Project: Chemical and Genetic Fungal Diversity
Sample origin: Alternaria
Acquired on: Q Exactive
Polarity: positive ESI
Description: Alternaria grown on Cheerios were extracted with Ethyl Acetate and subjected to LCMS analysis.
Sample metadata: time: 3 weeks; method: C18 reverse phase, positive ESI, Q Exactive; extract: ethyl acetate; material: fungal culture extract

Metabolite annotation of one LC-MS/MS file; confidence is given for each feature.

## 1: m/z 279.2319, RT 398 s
67.0544 ... 70.1 C5H7+
69.0700 ... 9.2 C5H9+
79.0542 ... 5.0 C6H7+
81.0699 ... 100.0 C6H9+
83.0856 ... 8.1 C6H11+
93.0699 ... 8.3 C7H9+
95.0856 ... 99.9 C7H11+
96.0889 ... 5.4
97.1013 ... 4.9 C7H13+
107.0855 ... 8.5 C8H11+
109.1012 ... 41.5 C8H13+
121.1012 ... 9.7
123.1169 ... 28.5 C9H15+
131.0856 ... 5.5 C10H11+
135.1168 ... 8.3 C10H15+
137.1325 ... 19.8 C10H17+
147.1168 ... 4.7
149.1326 ... 6.8 C11H17+
151.1483 ... 7.4 C11H19+
159.1168 ... 5.5
173.1327 ... 12.4
187.1483 ... 4.3
195.1382 ... 5.1 C12H19O2+ loss of C6H12
209.1537 ... 6.6 C13H21O2+ loss of C5H10
223.1693 ... 5.4 C14H23O2+ loss of C4H8
243.2107 ... 4.3 C18H27+ loss of 2 H2O
261.2213 ... 4.9 C18H29O+ loss of H2O
279.2318 ... 44.4 C18H31O2+ precursor
Result: The ion is C18H31O2+. (p = 1.00)

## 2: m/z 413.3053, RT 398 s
67.0543 ... 3.7
85.0648 ... 6.1 C5H9O+
95.0855 ... 4.1 C7H11+
107.0855 ... 8.2 C8H11+
109.1012 ... 9.3 C8H13+
113.0596 ... 6.5 C6H9O2+
121.1011 ... 13.9
131.0855 ... 3.5
133.1011 ... 7.5
143.0855 ... 3.7
145.1011 ... 7.0 C11H13+
147.1167 ... 11.8
157.1011 ... 21.8 C12H13+
159.1168 ... 12.2 C12H15+
171.1167 ... 6.8 C13H15+
173.1324 ... 3.4
175.1117 ... 7.3 C12H15O+
182.1175 ... 3.6
197.1325 ... 5.3 C15H17+
211.1479 ... 3.9
214.1073 ... 5.2
253.1950 ... 64.0 C19H25+
254.1984 ... 8.0
271.2055 ... 100.0 C19H27O+
272.2090 ... 13.0
273.1824 ... 5.1
355.2627 ... 7.2 C24H35O2+ loss of C3H6O
413.3040 ... 30.5 C27H41O3+ precursor
Result: The ion is C27H41O3+. (p = 0.99)

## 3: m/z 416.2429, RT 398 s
58.0654 ... 31.3 C3H8N+
81.0699 ... 17.4 C6H9+
85.0648 ... 15.6 C5H9O+
95.0855 ... 15.9 C7H11+
105.0699 ... 13.6 C8H9+
107.0856 ... 12.2 C8H11+
109.1012 ... 12.2 C8H13+
119.0855 ... 14.4 C9H11+
121.1012 ... 13.9
134.0964 ... 15.1 C9H12N+
145.1012 ... 14.0 C11H13+
147.1168 ... 24.8
157.1012 ... 13.3 C12H13+
159.1170 ... 48.0 C12H15+
161.1327 ... 25.3 C12H17+
173.1326 ... 24.2 C13H17+
188.0554 ... 20.5 C7H10NO5+
199.1477 ... 19.9 C15H19+
200.0918 ... 22.8 C9H14NO4+
229.1950 ... 23.4 C17H25+
254.1985 ... 14.5
255.2107 ... 100.0 C19H27+
256.2145 ... 27.6
271.2057 ... 15.6 C19H27O+
272.2090 ... 21.2
273.2209 ... 96.8 C19H29O+
274.2247 ... 25.4
398.2703 ... 18.3
Result: Ion C24H34NO5+, likely [M+H]+ of C24H33NO5; structure open. (p = 0.80)

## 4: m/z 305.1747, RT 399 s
81.0699 ... 3.6
93.0698 ... 3.0
113.0597 ... 19.3 C6H9O2+
133.1012 ... 5.6
135.1169 ... 3.2
139.0390 ... 7.1 C7H7O3+
165.0546 ... 43.8 C9H9O3+
191.0703 ... 3.2
203.1067 ... 3.1
205.0860 ... 4.6 C12H13O3+
209.1323 ... 3.4
219.1012 ... 3.0
231.1015 ... 6.5 C14H15O3+ loss of C4H10O
232.1092 ... 6.2
233.1168 ... 3.3
263.1643 ... 3.2
287.1641 ... 100.0 C18H23O3+ loss of H2O
288.1675 ... 11.1
Result: The ion is C18H25O4+. (p = 1.00)

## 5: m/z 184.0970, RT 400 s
67.0544 ... 2.7 C5H7+
72.0808 ... 2.2 C4H10N+
79.0543 ... 2.0 C6H7+
81.0700 ... 8.6 C6H9+
83.0492 ... 1.9 C5H7O+
93.0699 ... 3.3 C7H9+ loss of C2H5NO3
97.0649 ... 3.7 C6H9O+ loss of C3H5NO2
111.0805 ... 2.2 C7H11O+ loss of C2H3NO2
121.0648 ... 3.3 C8H9O+ loss of CH5NO2
121.1012 ... 8.8
123.0441 ... 2.8 C7H7O2+ loss of C2H7NO
123.1169 ... 3.0
124.0759 ... 2.2 C7H10NO+ loss of C2H4O2
125.0598 ... 27.2 C7H9O2+ loss of C2H5NO
139.0754 ... 34.2 C8H11O2+ loss of CH3NO
141.0546 ... 18.8 C7H9O3+ loss of C2H5N
142.0499 ... 5.2 C6H8NO3+ loss of C3H6
142.0586 ... 2.1
142.0863 ... 3.9 C7H12NO2+ loss of C2H2O
143.0340 ... 2.0
143.0827 ... 1.9
149.0960 ... 2.2
157.0861 ... 4.9 C8H13O3+ loss of HCN
165.0911 ... 3.0
166.0859 ... 9.4 C9H12NO2+ loss of H2O
167.0703 ... 21.4 C9H11O3+ loss of NH3
167.1066 ... 6.4
184.0968 ... 100.0 C9H14NO3+ precursor
Result: Ion C9H14NO3+, likely [M+H]+ of C9H13NO3; structure open. (p = 0.92).
Possible structures for C9H13NO3 [M+H]+ (probability): 3-Aipta, CC(=O)C1=C(O)C(C(C)C)NC1=O 0.20; something else 0.80

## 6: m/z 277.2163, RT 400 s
55.0546 ... 8.7 C4H7+
67.0544 ... 22.3 C5H7+
69.0700 ... 12.0 C5H9+
71.0856 ... 40.6 C5H11+
79.0543 ... 28.5 C6H7+
81.0699 ... 40.6 C6H9+
83.0855 ... 10.1 C6H11+
91.0542 ... 13.5 C7H7+
93.0699 ... 61.8 C7H9+
95.0855 ... 30.2 C7H11+
97.0648 ... 5.6 C6H9O+
99.0805 ... 30.7 C6H11O+
105.0700 ... 14.2 C8H9+
107.0856 ... 45.6 C8H11+
109.1012 ... 11.4 C8H13+
119.0856 ... 13.0 C9H11+
121.1012 ... 49.0
133.1012 ... 12.4
135.1169 ... 64.7 C10H15+
147.1168 ... 11.1
149.1325 ... 20.2 C11H17+
151.1118 ... 13.9 C10H15O+
161.1325 ... 13.1 C12H17+
163.1117 ... 5.8 C11H15O+
179.1431 ... 66.5 C12H19O+ loss of C6H10O
221.1536 ... 5.9 C14H21O2+ loss of C4H8
235.1693 ... 18.8 C15H23O2+ loss of C3H6
277.2162 ... 100.0 C18H29O2+ precursor
Result: The ion is C18H29O2+. Possibly formed in the source. (p = 1.00)

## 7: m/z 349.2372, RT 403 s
67.0544 ... 12.1 C5H7+
69.0700 ... 21.4 C5H9+
81.0700 ... 29.1 C6H9+
93.0700 ... 17.1 C7H9+
95.0492 ... 37.7 C6H7O+
95.0856 ... 39.6 C7H11+
107.0856 ... 29.2 C8H11+
109.1013 ... 100.0 C8H13+
119.0856 ... 12.2 C9H11+
121.1012 ... 35.9
123.0441 ... 42.0 C7H7O2+
133.1013 ... 14.4
135.1169 ... 37.9 C10H15+
141.0547 ... 52.5 C7H9O3+
147.1168 ... 14.9
149.1325 ... 19.8 C11H17+
189.1640 ... 30.1 C14H21+
191.1796 ... 55.0 C14H23+
203.1068 ... 12.5 C13H15O2+
203.1797 ... 21.6 C15H23+
213.1277 ... 14.8
221.1168 ... 23.1 C13H17O3+
231.1381 ... 18.3 C15H19O2+
249.1487 ... 14.3 C15H21O3+
295.2057 ... 43.3 C21H27O+ loss of 3 H2O
313.2162 ... 73.4 C21H29O2+ loss of 2 H2O
331.2267 ... 82.9 C21H31O3+ loss of H2O
349.2364 ... 60.4 C21H33O4+ precursor
Result: The ion is C21H33O4+. (p = 1.00)

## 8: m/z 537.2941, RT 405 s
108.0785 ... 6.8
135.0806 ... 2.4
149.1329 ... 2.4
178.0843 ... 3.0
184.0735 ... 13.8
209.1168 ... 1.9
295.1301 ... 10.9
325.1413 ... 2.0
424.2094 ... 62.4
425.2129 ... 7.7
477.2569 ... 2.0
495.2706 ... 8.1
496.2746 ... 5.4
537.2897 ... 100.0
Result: Not annotated.
